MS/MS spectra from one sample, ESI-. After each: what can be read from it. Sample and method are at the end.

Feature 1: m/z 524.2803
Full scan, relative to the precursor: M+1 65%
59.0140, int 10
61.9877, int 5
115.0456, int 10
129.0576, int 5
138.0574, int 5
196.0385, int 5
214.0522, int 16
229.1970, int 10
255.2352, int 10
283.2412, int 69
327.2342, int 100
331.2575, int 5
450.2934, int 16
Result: [M-H]- of LPE 22:6, C27H44NO7P (rule-based lipid annotation). Observed at 112 s.
Peaks: 59.0140 C2H3O2- | 196.0385 C5H11NO5P- | 214.0522 C12H8NO3- | 229.1970 C17H25- | 283.2412 C21H31- | 327.2342 C22H31O2-

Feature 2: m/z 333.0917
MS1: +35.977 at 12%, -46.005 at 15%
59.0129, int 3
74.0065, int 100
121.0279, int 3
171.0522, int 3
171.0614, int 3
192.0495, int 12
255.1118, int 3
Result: Ion formula C16H17N2O4S-; adduct and structure open. Observed at 127 s.
Peaks: 74.0065 C2H4NS- | 192.0495 C10H10NOS-

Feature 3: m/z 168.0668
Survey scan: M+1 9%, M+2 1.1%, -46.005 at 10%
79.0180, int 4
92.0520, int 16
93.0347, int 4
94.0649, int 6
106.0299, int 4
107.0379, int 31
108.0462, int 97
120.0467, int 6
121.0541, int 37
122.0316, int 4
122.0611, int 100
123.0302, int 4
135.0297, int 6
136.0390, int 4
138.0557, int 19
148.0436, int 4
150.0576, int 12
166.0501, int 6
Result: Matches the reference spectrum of pyridoxine. Formula C8H11NO3, ion [M-H]-, structure c1(O)c(C)ncc(CO)c1CO. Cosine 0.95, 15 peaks. Observed at 99 s.
Peaks: 94.0649 C6H8N- (C2H2O3 lost) | 108.0462 C6H6NO- (C2H4O2 lost) | 122.0611 C7H8NO- (CH2O2 lost) | 136.0390 C7H6NO2- (CH4O lost) | 138.0557 C7H8NO2- (CH2O lost)

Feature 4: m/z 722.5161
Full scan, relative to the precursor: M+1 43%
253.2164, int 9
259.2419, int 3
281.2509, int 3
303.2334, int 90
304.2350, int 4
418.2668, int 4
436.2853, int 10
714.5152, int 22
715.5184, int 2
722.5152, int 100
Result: Likely formula C41H74NO7P ([M-H]-, ion C41H73NO7P-). Class: Glycerophospholipids. Observed at 36 s.
Peaks: 253.2164 C16H29O2- | 303.2334 C20H31O2- | 436.2853 C21H43NO6P- | 722.5152 C41H73NO7P- precursor

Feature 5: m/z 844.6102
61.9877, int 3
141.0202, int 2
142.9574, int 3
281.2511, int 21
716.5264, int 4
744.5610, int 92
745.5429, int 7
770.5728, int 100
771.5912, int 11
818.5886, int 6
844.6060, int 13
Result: Level 3: PC 18:1_18:1 | C44H84NO8P | [M+CH3COO]-. Observed at 39 s.
Peaks: 745.5429 C41H78O9P- (C5H9NO lost) | 771.5912 C44H84O8P- (C2H3NO2 lost) | 818.5886 C44H85NO10P- (C2H2 lost) | 844.6060 C46H87NO10P- precursor

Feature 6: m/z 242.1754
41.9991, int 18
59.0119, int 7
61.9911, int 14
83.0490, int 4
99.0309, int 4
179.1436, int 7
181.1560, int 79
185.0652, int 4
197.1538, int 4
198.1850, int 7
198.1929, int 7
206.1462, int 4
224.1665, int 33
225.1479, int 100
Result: Ion formula C13H24NO3-; adduct and structure open. Observed at 106 s.
Peaks: 41.9991 CNO- | 179.1436 C12H19O- (CH5NO2 lost) | 198.1850 C12H24NO- (CO2 lost) | 224.1665 C13H22NO2- (H2O lost) | 225.1479 C13H21O3- (NH3 lost)

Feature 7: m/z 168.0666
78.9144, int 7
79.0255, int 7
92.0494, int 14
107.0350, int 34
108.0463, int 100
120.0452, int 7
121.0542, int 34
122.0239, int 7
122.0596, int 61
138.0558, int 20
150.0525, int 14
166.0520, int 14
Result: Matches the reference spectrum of pyridoxine. Formula C8H11NO3, ion [M-H]-, structure Cc1ncc(CO)c(CO)c1O. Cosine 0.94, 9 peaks. Observed at 91 s.
Peaks: 92.0494 C6H6N- (C2H4O3 lost) | 108.0463 C6H6NO- (C2H4O2 lost) | 120.0452 C7H6NO- (CH4O2 lost) | 138.0558 C7H8NO2- (CH2O lost)

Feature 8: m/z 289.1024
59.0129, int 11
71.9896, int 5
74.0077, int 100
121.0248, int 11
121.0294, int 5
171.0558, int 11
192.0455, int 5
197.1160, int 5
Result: Likely formula C15H18N2O2S ([M-H]-, ion C15H17N2O2S-). Observed at 129 s.
Candidates for C15H18N2O2S [M-H]-, with the chance of each: 0.20 CC1(C)CN2C(=O)C(NC(=O)Cc3ccccc3)C2S1 (in silico) | 0.80 not listed
Peaks: 59.0129 C2H3O2- | 74.0077 C2H4NS- | 121.0294 C7H5O2- | 171.0558 C10H7N2O-

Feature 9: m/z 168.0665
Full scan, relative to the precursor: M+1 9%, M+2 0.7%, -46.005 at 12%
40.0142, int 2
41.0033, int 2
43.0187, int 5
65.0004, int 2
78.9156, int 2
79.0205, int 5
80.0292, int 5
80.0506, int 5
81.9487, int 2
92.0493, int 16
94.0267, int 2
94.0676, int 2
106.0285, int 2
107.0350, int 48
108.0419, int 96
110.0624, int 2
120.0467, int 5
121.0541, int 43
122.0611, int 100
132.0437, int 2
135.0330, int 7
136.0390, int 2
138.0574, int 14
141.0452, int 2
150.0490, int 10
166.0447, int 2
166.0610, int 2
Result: Ion formula C8H10NO3-; adduct and structure open. Another ion of the same compound would help confirm this. Observed at 97 s.
Peaks: 43.0187 C2H3O- | 80.0506 C5H6N- (C3H4O3 lost) | 92.0493 C6H6N- (C2H4O3 lost) | 122.0611 C7H8NO- (CH2O2 lost)

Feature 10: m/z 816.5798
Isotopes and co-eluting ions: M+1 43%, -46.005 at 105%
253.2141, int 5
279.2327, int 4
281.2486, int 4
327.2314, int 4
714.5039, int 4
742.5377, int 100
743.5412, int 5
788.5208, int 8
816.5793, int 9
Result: Ion formula C44H83NO10P-; adduct and structure open. Class: Glycerophospholipids. Observed at 36 s.
Peaks: 281.2486 C18H33O2- | 742.5377 C41H77NO8P- (C3H6O2 lost) | 816.5793 C44H83NO10P- precursor

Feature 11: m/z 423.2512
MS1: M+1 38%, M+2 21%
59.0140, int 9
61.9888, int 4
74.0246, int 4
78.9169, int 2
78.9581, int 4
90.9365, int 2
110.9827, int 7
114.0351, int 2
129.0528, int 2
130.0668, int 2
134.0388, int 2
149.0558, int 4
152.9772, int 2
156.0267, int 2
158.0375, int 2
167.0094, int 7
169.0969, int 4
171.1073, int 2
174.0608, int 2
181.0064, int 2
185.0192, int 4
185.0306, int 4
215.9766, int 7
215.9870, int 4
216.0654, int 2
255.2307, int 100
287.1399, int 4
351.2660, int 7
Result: Likely formula C20H41O7P ([M-H]-, ion C20H40O7P-). Class: Glycerophospholipids. Observed at 109 s.
Candidates for C20H41O7P [M-H]-, with the chance of each: 0.48 CCCCCCCCCCCCCCCC(=O)OCC(O)COP(=O)(O)OC | 0.11 (2-methoxy-3-phosphonooxypropyl) hexadecanoate, CCCCCCCCCCCCCCCC(=O)OCC(COP(=O)(O)O)OC | 0.41 not listed
Peaks: 59.0140 C2H3O2- | 78.9581 O3P- | 255.2307 C16H31O2- | 351.2660 C18H40O4P- (C2O3 lost)

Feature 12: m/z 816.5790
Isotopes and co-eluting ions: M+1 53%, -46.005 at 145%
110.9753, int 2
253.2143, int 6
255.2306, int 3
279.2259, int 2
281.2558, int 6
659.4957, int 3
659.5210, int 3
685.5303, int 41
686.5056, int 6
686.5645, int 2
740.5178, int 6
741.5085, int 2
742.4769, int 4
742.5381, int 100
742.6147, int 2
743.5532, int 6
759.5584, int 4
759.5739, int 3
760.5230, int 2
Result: Ion formula C44H83NO10P-; adduct and structure open. Observed at 40 s.
Peaks: 740.5178 C41H75NO8P- (C3H8O2 lost) | 742.5381 C41H77NO8P- (C3H6O2 lost) | 759.5584 C42H80O9P- (C2H3NO lost)

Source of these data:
Source: Homo sapiens
Acquired on: ABI Sciex 6600 TripleTOF
Genotype: wild type
Strain: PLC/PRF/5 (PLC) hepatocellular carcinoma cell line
Material: Cultured cells
This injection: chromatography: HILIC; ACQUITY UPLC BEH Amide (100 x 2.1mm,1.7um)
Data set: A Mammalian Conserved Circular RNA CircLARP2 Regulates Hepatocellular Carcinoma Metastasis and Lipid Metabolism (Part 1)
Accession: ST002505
